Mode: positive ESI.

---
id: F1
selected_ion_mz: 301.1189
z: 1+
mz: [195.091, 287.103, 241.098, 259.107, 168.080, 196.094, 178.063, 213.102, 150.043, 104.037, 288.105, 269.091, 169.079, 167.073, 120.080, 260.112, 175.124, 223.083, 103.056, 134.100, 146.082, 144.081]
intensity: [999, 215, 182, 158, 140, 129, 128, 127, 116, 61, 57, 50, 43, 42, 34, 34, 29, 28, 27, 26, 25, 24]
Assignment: C16H17N2O4+; most likely C16H16N2O4 as [M+H]+. No structure assigned. Class: Carboxylic acids and derivatives. Observed at 4.6 min.
Ranked candidates for C16H16N2O4 [M+H]+: COC(=O)c1ccc(NC(Cc2ccccc2)C(=O)O)cn1 (in silico), p=22%; not listed, p=78%
Peak formulas, by exact mass: 287.103 C15H15N2O4+ (CH2 lost); 269.091 C15H13N2O3+ (CH4O lost); 259.107 C14H15N2O3+ (C2H2O lost); 241.098 C14H13N2O2+ (C2H4O2 lost); 213.102 C13H13N2O+ (C3H4O3 lost); 195.091 C13H11N2+ (C3H6O4 lost); 178.063 C10H10O3+•; 168.080 C12H10N+ (C4H7NO4 lost); 150.043 C7H6N2O2+•

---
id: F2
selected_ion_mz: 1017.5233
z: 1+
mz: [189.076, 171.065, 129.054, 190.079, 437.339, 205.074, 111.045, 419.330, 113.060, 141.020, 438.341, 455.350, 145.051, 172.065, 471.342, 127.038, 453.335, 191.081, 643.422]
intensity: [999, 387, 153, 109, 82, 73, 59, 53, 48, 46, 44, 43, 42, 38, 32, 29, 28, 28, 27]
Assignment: Composition C50H81O21+; not identified further. Observed at 4.7 min.
Peak formulas, by exact mass: 455.350 C30H47O3+; 437.339 C30H45O2+; 419.330 C30H43O+; 189.076 C8H13O5+; 171.065 C8H11O4+; 129.054 C6H9O3+; 113.060 C6H9O2+; 111.045 C6H7O2+

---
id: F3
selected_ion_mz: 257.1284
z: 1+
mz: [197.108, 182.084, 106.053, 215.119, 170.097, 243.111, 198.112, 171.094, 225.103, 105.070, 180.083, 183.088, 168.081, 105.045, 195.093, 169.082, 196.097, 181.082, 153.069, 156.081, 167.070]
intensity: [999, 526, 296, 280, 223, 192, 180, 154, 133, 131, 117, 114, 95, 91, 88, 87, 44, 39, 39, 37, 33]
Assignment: Composition C15H17N2O2+; not identified further. Observed at 5.1 min.
Peak formulas, by exact mass: 225.103 C14H13N2O+ (CH4O lost); 197.108 C13H13N2+ (C2H4O2 lost); 182.084 C12H10N2+•; 170.097 C12H12N+ (C3H5NO2 lost); 168.081 C12H10N+ (C3H7NO2 lost); 106.053 C6H6N2+•; 105.070 C8H9+ (C7H8N2O2 lost); 105.045 C6H5N2+ (C9H12O2 lost)

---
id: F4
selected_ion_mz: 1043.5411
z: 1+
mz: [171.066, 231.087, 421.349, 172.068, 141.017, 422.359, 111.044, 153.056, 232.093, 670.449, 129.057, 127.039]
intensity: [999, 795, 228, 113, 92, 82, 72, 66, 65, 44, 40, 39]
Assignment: C52H83O21+; most likely C52H82O21 as [M+H]+. No structure assigned. Class: Prenol lipids. Observed at 5.6 min.
Peak formulas, by exact mass: 231.087 C10H15O6+; 171.066 C8H11O4+; 111.044 C6H7O2+

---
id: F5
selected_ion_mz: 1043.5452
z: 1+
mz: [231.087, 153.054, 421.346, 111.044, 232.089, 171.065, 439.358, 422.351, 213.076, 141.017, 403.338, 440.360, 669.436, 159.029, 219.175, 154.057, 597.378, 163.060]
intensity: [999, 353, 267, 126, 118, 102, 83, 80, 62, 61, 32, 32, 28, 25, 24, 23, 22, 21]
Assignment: Composition C52H83O21+; not identified further. Class: Prenol lipids. Observed at 5.7 min.
Peak formulas, by exact mass: 439.358 C30H47O2+; 421.346 C30H45O+; 231.087 C10H15O6+; 213.076 C10H13O5+; 171.065 C8H11O4+; 153.054 C8H9O3+; 111.044 C6H7O2+

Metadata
Source given for the study: food metagenome
Instrument: maXis
Extract: ethanol
Method: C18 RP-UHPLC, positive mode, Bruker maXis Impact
Material: peanut butter
Setting: food
Food type: Peanut_butter_reduced_sugar
Data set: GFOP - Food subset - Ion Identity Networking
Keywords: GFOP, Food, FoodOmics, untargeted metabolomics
